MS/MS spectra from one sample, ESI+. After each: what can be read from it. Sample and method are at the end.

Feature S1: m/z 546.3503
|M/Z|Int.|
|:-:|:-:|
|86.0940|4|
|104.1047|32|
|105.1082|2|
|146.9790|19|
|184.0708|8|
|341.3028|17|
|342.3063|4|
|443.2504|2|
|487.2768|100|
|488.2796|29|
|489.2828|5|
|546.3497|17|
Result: LPC 18:0, C26H54NO7P, [M+Na]+ (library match). RT = 7.2 min.
Assigned peaks: 546.3497 C26H54NNaO7P+ (precursor); 487.2768 C23H45NaO7P+ (loss of C3H9N); 341.3028 C21H41O3+; 104.1047 C5H14NO+; 86.0940 C5H12N+

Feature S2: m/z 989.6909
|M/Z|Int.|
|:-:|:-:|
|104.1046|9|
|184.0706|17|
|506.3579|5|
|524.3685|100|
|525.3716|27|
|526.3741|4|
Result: Unknown. RT = 7.2 min

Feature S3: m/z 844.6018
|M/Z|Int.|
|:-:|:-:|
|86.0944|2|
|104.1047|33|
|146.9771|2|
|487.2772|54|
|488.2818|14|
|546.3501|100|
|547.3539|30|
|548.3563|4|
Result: Unassigned. RT = 7.2 min

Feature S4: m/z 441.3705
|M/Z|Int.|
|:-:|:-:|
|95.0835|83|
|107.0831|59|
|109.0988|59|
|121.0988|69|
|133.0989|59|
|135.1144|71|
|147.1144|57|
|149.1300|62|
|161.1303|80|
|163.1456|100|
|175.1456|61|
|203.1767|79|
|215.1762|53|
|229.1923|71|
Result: [M+H]+ of Soyaspongenol C (C30H48O2); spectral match. C12CCC3(C)C(CC=C4C5CC(C)(C)C=CC5(C)CCC43C)C1(C)CCC(O)C2(C)CO. RT = 7.3 min.
Assigned peaks: 229.1923 C17H25+; 215.1762 C16H23+; 203.1767 C15H23+; 175.1456 C13H19+; 163.1456 C12H19+; 161.1303 C12H17+; 149.1300 C11H17+; 147.1144 C11H15+; 135.1144 C10H15+; 133.0989 C10H13+; 121.0988 C9H13+; 109.0988 C8H13+; 107.0831 C8H11+; 95.0835 C7H11+

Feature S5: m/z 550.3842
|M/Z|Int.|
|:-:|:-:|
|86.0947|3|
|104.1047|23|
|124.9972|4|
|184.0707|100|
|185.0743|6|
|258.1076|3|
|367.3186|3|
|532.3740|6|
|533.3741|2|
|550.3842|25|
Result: LPC 20:1, C28H56NO7P, [M+H]+; lysophosphatidylcholine by its class-specific fragments. RT = 7.3 min.
Assigned peaks: 550.3842 C28H57NO7P+ (precursor); 532.3740 C28H55NO6P+ (loss of H2O); 184.0707 C5H15NO4P+; 124.9972 C2H6O4P+; 104.1047 C5H14NO+

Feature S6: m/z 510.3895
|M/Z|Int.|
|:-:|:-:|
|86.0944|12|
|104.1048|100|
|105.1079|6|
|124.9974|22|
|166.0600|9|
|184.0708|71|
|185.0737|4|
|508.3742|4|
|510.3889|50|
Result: [M+H]+ of LPC O-18:0, C26H56NO6P; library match, given at the level the spectrum supports. RT = 7.5 min.
Assigned peaks: 510.3889 C26H57NO6P+ (precursor); 184.0708 C5H15NO4P+; 166.0600 C5H13NO3P+; 124.9974 C2H6O4P+; 104.1048 C5H14NO+; 86.0944 C5H12N+

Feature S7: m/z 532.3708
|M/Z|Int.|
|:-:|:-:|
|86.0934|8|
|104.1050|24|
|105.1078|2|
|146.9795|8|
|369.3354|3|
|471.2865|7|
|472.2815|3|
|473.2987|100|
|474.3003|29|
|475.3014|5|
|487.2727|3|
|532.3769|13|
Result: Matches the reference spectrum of LPC O-18:0: C26H56NO6P, ion [M+Na]+. RT = 7.5 min.
Assigned peaks: 473.2987 C23H47NaO6P+ (loss of C3H9N); 146.9795 C2H5NaO4P+; 104.1050 C5H14NO+

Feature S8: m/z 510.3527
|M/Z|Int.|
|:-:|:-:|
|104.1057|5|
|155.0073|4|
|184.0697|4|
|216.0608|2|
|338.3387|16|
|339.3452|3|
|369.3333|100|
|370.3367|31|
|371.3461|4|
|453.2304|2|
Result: Lipid: LPE 20:0 (C25H52NO7P, [M+H]+). RT = 7.6 min.
Assigned peaks: 369.3333 C23H45O3+ (loss of C2H8NO4P); 338.3387 C22H44NO+ (loss of C3H9O6P)

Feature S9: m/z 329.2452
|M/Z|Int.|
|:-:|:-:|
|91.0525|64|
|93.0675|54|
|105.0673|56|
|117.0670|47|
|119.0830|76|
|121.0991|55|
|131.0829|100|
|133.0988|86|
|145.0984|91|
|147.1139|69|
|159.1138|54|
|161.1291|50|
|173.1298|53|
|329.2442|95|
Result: Lipid FA 22:6 (C22H32O2, [M+H]+), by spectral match. RT = 7.8 min.
Assigned peaks: 329.2442 C22H33O2+ (precursor); 173.1298 C13H17+ (loss of C9H16O2); 159.1138 C12H15+ (loss of C10H18O2); 147.1139 C11H15+ (loss of C11H18O2); 145.0984 C11H13+ (loss of C11H20O2); 133.0988 C10H13+ (loss of C12H20O2); 131.0829 C10H11+ (loss of C12H22O2); 121.0991 C9H13+; 119.0830 C9H11+; 105.0673 C8H9+; 93.0675 C7H9+; 91.0525 C7H7+

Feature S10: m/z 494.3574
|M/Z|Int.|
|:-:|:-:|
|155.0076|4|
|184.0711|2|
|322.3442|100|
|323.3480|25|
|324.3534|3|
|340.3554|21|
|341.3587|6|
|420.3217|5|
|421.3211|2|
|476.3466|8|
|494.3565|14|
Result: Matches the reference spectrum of LPE O-20:1: C25H52NO6P, ion [M+H]+. RT = 7.8 min.
Assigned peaks: 494.3565 C25H53NO6P+ (precursor); 476.3466 C25H51NO5P+ (loss of H2O); 420.3217 C22H47NO4P+ (loss of C3H6O2); 340.3554 C22H46NO+ (loss of C3H7O5P); 322.3442 C22H44N+ (loss of C3H9O6P); 155.0076 C3H8O5P+

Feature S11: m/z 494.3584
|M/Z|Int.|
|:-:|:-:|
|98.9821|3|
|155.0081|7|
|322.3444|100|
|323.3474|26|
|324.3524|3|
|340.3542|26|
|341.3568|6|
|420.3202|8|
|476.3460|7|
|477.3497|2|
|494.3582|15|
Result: C25H52NO6P, seen as [M+H]+: LPE O-20:1. RT = 7.8 min.
Assigned peaks: 494.3582 C25H53NO6P+ (precursor); 476.3460 C25H51NO5P+ (loss of H2O); 420.3202 C22H47NO4P+ (loss of C3H6O2); 340.3542 C22H46NO+ (loss of C3H7O5P); 322.3444 C22H44N+ (loss of C3H9O6P); 155.0081 C3H8O5P+

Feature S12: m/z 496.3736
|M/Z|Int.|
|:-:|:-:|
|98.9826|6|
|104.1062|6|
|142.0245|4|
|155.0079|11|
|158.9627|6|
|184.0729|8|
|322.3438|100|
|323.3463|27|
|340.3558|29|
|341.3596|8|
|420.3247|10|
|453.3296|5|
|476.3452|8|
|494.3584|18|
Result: Likely formula C25H54NO6P ([M+H]+, ion C25H55NO6P+). Estimated probability 0.97. RT = 7.9 min.
Assigned peaks: 453.3296 C23H50O6P+ (loss of C2H5N); 340.3558 C22H46NO+ (loss of C3H9O5P); 322.3438 C22H44N+ (loss of C3H11O6P); 155.0079 C3H8O5P+; 104.1062 C5H14NO+; 98.9826 H4O4P+

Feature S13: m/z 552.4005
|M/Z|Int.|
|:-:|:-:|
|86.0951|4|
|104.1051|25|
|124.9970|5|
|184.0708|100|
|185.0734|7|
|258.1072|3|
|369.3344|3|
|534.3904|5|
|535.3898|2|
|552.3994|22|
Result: Fragments are those of a lysophosphatidylcholine. Mass fits LPC 20:0, C28H58NO7P, as [M+H]+. RT = 8.0 min.
Assigned peaks: 552.3994 C28H59NO7P+ (precursor); 534.3904 C28H57NO6P+ (loss of H2O); 184.0708 C5H15NO4P+; 124.9970 C2H6O4P+; 104.1051 C5H14NO+

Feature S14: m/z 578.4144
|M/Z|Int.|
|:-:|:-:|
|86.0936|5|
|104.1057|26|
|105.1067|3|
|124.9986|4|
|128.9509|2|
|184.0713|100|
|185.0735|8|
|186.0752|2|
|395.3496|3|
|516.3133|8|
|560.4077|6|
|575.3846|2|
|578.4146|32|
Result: [M+H]+ of LPC 22:1, C30H60NO7P (rule-based lipid annotation). RT = 8.0 min.
Assigned peaks: 578.4146 C30H61NO7P+ (precursor); 560.4077 C30H59NO6P+ (loss of H2O); 184.0713 C5H15NO4P+; 104.1057 C5H14NO+

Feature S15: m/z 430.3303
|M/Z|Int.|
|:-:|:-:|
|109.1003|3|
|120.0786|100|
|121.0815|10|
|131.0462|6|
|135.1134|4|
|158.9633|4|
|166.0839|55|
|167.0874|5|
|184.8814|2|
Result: Likely formula C27H43NO3 ([M+H]+, ion C27H44NO3+). Estimated probability 0.99. RT = 8.2 min.
Assigned peaks: 166.0839 C9H12NO2+

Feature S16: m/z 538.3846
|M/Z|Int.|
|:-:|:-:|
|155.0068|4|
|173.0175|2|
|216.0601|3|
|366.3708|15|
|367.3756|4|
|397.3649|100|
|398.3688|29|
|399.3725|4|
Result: LPE 22:0, C27H56NO7P, [M+H]+; lysophosphatidylethanolamine by its class-specific fragments. RT = 8.4 min.
Assigned peaks: 397.3649 C25H49O3+ (loss of C2H8NO4P); 366.3708 C24H48NO+ (loss of C3H9O6P)

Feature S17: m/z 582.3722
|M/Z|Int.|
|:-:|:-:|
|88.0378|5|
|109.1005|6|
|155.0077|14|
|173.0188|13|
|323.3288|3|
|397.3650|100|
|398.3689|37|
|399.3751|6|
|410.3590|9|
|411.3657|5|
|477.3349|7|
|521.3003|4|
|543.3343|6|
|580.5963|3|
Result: Composition C28H57NO9P+; not identified further. Estimated probability 0.99. RT = 8.4 min.
Assigned peaks: 410.3590 C25H48NO3+ (loss of C3H9O6P); 397.3650 C25H49O3+ (loss of C3H8NO6P); 173.0188 C3H10O6P+; 155.0077 C3H8O5P+; 109.1005 C8H13+; 88.0378 C3H6NO2+

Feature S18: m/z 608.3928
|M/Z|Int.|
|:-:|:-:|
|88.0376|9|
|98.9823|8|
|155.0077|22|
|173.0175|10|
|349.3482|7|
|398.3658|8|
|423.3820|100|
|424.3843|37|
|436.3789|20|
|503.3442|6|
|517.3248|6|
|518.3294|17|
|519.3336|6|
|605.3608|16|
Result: Composition C30H59NO9P+; not identified further. Estimated probability 1.00. RT = 8.5 min.
Assigned peaks: 517.3248 C27H50O7P+ (loss of C3H9NO2); 503.3442 C27H52O6P+ (loss of C3H7NO3); 423.3820 C27H51O3+ (loss of C3H8NO6P); 155.0077 C3H8O5P+; 98.9823 H4O4P+; 88.0376 C3H6NO2+

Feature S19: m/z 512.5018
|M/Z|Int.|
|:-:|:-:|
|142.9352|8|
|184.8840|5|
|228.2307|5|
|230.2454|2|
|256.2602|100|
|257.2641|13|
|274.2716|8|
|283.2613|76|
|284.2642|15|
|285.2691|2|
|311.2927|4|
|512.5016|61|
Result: Composition C32H66NO3+; not identified further. Estimated probability 0.99. RT = 8.9 min.
Assigned peaks: 512.5016 C32H66NO3+ (precursor); 283.2613 C18H35O2+; 274.2716 C16H36NO2+; 256.2602 C16H34NO+; 228.2307 C14H30NO+

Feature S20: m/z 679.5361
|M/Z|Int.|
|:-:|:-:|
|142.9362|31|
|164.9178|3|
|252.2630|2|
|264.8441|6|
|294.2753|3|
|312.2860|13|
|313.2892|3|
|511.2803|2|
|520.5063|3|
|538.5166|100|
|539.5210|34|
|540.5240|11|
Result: Likely formula C36H75N2O7P ([M+H]+, ion C36H76N2O7P+). Likely class: Organic phosphoric acids and derivatives. Estimated probability 0.97. RT = 9.1 min.
Assigned peaks: 538.5166 C34H68NO3+ (loss of C2H8NO4P); 312.2860 C19H38NO2+

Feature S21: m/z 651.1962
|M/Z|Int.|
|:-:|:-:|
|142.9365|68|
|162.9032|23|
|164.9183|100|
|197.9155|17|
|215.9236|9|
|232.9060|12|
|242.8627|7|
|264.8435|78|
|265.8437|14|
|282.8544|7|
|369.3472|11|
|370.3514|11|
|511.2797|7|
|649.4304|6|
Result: No confident match or formula. RT = 9.1 min

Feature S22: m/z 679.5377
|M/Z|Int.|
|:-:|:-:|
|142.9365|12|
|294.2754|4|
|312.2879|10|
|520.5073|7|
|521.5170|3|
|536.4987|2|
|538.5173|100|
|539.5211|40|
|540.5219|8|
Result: Likely formula C36H75N2O7P ([M+H]+, ion C36H76N2O7P+). Likely class: Organic phosphoric acids and derivatives. Estimated probability 0.98. RT = 9.1 min.
Assigned peaks: 538.5173 C34H68NO3+ (loss of C2H8NO4P); 520.5073 C34H66NO2+ (loss of C2H10NO5P); 312.2879 C19H38NO2+

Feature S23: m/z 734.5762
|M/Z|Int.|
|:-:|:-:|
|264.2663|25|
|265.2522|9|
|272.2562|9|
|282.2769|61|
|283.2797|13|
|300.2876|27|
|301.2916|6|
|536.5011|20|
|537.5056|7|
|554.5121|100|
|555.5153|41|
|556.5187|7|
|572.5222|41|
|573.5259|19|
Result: Likely formula C40H79NO10 ([M+H]+, ion C40H80NO10+). Estimated probability 0.97. RT = 9.1 min.
Assigned peaks: 572.5222 C34H70NO5+ (loss of C6H10O5); 554.5121 C34H68NO4+ (loss of C6H12O6); 536.5011 C34H66NO3+ (loss of C6H14O7); 300.2876 C18H38NO2+; 282.2769 C18H36NO+; 272.2562 C16H34NO2+; 265.2522 C18H33O+; 264.2663 C18H34N+

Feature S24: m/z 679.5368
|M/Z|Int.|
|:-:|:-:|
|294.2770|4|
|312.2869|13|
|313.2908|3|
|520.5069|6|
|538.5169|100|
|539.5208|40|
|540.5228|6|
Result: Likely formula C36H75N2O7P ([M+H]+, ion C36H76N2O7P+). Likely class: Organic phosphoric acids and derivatives. Estimated probability 0.98. RT = 9.2 min.
Assigned peaks: 538.5169 C34H68NO3+ (loss of C2H8NO4P); 520.5069 C34H66NO2+ (loss of C2H10NO5P); 312.2869 C19H38NO2+; 294.2770 C19H36NO+

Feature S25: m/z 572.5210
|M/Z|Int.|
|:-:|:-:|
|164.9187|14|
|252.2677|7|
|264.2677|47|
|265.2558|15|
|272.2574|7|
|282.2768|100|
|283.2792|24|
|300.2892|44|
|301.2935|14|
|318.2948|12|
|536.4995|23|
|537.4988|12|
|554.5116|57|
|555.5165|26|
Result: Composition C34H70NO5+; not identified further. Estimated probability 1.00. May be an in-source fragment of S23. RT = 9.2 min.
Assigned peaks: 554.5116 C34H68NO4+ (loss of H2O); 536.4995 C34H66NO3+ (loss of 2 H2O); 318.2948 C18H40NO3+; 300.2892 C18H38NO2+; 282.2768 C18H36NO+; 272.2574 C16H34NO2+; 264.2677 C18H34N+; 252.2677 C17H34N+

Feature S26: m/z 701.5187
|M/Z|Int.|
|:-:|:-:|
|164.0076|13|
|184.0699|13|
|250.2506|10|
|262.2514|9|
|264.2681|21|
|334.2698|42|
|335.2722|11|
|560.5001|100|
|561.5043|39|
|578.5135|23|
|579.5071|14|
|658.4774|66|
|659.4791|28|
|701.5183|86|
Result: Composition C36H75N2NaO7P+; not identified further. Estimated probability 0.98. RT = 9.3 min.
Assigned peaks: 701.5183 C36H75N2NaO7P+ (precursor); 658.4774 C34H70NNaO7P+ (loss of C2H5N); 560.5001 C34H67NNaO3+ (loss of C2H8NO4P); 264.2681 C18H34N+

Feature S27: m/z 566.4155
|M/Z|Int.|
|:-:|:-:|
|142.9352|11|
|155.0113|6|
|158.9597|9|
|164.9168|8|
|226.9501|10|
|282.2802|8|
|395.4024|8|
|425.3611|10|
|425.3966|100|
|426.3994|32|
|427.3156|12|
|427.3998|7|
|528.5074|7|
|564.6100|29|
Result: Lipid: LPE 24:0 (C29H60NO7P, [M+H]+). RT = 9.3 min.
Assigned peaks: 427.3156 C21H48O6P+ (loss of C8H13NO); 425.3966 C27H53O3+ (loss of C2H8NO4P); 425.3611 C26H49O4+ (loss of C3H12NO3P)

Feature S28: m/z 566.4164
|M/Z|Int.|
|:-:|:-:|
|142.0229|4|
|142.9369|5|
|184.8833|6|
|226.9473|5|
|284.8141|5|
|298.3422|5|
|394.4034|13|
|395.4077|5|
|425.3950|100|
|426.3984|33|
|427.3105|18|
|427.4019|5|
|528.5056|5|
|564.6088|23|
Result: lysophosphatidylethanolamine; LPE 24:0; C29H60NO7P; [M+H]+. RT = 9.3 min.
Assigned peaks: 427.3105 C21H48O6P+ (loss of C8H13NO); 425.3950 C27H53O3+ (loss of C2H8NO4P); 394.4034 C26H52NO+ (loss of C3H9O6P); 298.3422 C20H44N+

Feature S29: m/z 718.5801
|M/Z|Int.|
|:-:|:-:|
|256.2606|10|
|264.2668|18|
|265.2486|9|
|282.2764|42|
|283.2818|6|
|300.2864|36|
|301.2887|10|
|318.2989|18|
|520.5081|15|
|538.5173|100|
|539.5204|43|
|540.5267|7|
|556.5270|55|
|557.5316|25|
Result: Likely formula C40H79NO9 ([M+H]+, ion C40H80NO9+). Likely class: Fatty Acyls. Estimated probability 0.94. RT = 9.3 min.
Assigned peaks: 556.5270 C34H70NO4+ (loss of C6H10O5); 538.5173 C34H68NO3+ (loss of C6H12O6); 520.5081 C34H66NO2+ (loss of C6H14O7); 318.2989 C18H40NO3+; 300.2864 C18H38NO2+; 282.2764 C18H36NO+; 265.2486 C18H33O+; 264.2668 C18H34N+; 256.2606 C16H34NO+

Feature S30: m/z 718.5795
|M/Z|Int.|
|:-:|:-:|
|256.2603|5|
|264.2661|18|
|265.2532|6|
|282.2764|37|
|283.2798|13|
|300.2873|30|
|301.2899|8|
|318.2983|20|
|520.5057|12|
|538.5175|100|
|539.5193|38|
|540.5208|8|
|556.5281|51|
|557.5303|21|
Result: Likely formula C40H79NO9 ([M+H]+, ion C40H80NO9+). Estimated probability 0.98. RT = 9.3 min.
Assigned peaks: 556.5281 C34H70NO4+ (loss of C6H10O5); 538.5175 C34H68NO3+ (loss of C6H12O6); 520.5057 C34H66NO2+ (loss of C6H14O7); 318.2983 C18H40NO3+; 300.2873 C18H38NO2+; 282.2764 C18H36NO+; 265.2532 C18H33O+; 264.2661 C18H34N+; 256.2603 C16H34NO+

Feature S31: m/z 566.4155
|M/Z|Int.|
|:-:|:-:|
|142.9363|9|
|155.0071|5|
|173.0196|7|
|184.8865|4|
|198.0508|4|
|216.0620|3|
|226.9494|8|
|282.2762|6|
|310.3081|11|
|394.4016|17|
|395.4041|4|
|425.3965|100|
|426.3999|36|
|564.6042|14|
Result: Level 3: LPE 24:0 | C29H60NO7P | [M+H]+. RT = 9.4 min.
Assigned peaks: 425.3965 C27H53O3+ (loss of C2H8NO4P); 394.4016 C26H52NO+ (loss of C3H9O6P); 310.3081 C20H40NO+; 282.2762 C18H36NO+; 173.0196 C3H10O6P+

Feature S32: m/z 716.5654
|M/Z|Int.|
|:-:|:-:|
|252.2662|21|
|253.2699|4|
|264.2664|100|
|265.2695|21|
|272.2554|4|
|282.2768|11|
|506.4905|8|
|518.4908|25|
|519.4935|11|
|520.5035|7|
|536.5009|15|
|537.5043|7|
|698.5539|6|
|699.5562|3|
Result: Likely formula C40H77NO9 ([M+H]+, ion C40H78NO9+). Likely class: Sphingolipids. Estimated probability 1.00. RT = 9.5 min.
Assigned peaks: 698.5539 C40H76NO8+ (loss of H2O); 536.5009 C34H66NO3+ (loss of C6H12O6); 520.5035 C34H66NO2+ (loss of C6H12O7); 518.4908 C34H64NO2+ (loss of C6H14O7); 506.4905 C33H64NO2+; 282.2768 C18H36NO+; 272.2554 C16H34NO2+; 264.2664 C18H34N+; 252.2662 C17H34N+

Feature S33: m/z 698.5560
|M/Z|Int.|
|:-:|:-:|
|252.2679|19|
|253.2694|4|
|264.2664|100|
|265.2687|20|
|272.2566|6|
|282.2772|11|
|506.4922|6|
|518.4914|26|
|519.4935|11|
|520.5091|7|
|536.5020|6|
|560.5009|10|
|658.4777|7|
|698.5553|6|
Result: Lipid: HexCer 18:1;O2/16:1 (C40H75NO8, [M+H]+). RT = 9.5 min.
Assigned peaks: 698.5553 C40H76NO8+ (precursor); 560.5009 C36H66NO3+ (loss of C4H10O5); 536.5020 C34H66NO3+ (loss of C6H10O5); 520.5091 C34H66NO2+ (loss of C6H10O6); 518.4914 C34H64NO2+ (loss of C6H12O6); 506.4922 C33H64NO2+ (loss of C7H12O6); 282.2772 C18H36NO+; 272.2566 C16H34NO2+; 264.2664 C18H34N+; 252.2679 C17H34N+

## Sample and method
Organism: Mus musculus
Mass spectrometer: maXis
Health: unhealthy (Salmonella infected)
Method: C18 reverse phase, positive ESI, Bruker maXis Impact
Sex: female
Extract: 50% methanol
Treatment: Salmonella infection
Material: feces
Time: day 15
Study: SEED - Mouse Fecal Samples
Keywords: mouse, fecal, CMI, SEED
